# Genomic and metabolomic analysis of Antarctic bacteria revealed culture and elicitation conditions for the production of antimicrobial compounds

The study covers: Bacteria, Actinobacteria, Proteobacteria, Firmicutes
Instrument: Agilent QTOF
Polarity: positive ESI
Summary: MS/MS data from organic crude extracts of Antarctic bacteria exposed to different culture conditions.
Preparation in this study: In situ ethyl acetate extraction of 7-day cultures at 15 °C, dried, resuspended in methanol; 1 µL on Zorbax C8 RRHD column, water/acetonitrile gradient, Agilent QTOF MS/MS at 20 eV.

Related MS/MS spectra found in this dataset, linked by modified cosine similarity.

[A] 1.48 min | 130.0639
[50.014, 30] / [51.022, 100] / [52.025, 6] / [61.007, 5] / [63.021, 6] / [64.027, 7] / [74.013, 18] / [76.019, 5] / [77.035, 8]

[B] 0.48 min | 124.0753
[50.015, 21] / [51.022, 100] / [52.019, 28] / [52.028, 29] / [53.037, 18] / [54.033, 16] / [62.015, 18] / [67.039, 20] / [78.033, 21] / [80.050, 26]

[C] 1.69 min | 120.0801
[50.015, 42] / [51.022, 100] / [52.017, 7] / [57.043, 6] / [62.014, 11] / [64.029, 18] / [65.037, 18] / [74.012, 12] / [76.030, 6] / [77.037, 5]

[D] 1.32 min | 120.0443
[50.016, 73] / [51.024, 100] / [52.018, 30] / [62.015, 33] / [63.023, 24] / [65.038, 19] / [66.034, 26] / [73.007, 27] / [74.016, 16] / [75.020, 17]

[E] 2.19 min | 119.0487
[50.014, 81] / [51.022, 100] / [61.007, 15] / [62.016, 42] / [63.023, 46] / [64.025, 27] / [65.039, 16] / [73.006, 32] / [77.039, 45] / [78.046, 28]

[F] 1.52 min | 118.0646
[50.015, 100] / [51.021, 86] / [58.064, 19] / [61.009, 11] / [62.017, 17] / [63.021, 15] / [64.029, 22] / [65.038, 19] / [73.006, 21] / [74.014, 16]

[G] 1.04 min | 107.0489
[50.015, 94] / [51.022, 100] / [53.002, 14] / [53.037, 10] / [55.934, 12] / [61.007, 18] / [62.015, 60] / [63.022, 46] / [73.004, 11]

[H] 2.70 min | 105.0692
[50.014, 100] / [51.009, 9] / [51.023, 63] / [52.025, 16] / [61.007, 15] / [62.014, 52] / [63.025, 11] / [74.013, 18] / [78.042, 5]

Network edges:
A = F +C (11.999)
C = F +H2 (2.015)
E = F +O -HN (0.984)
D = F +O -CH2 (1.980)
E = H +O -H2 (13.980)
G = H +O -CH2 (1.980)
B = G +H3N (17.026)

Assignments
A: Peaks explained: 63.021 C5H3+, 51.022 C4H3+. C9H7N, [M+H]+: Quinoline or an isomer (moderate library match). c1ccc2ncccc2c1. (Quinolines and derivatives)
F: Main product ions: 65.038 C5H5+, 51.021 C4H3+. Ion formula C8H8N+; adduct and structure open.
C: Main product ions: 77.037 C6H5+, 51.022 C4H3+. Ion formula C8H10N+; adduct and structure open.
E: Fragments: 77.039 C6H5+, 63.023 C5H3+, 51.022 C4H3+. Ion formula C8H7O+; adduct and structure open.
D: Fragment formulas: 52.018 C3H2N+, 51.024 C4H3+. Ion formula C7H6NO+; adduct and structure open.
H: Ion formula C8H9+; adduct and structure open. Possibly formed in the source.
G: Ion formula C7H7O+; adduct and structure open.
B: Ion C7H10NO+, likely [M+H]+ of C7H9NO; structure open.
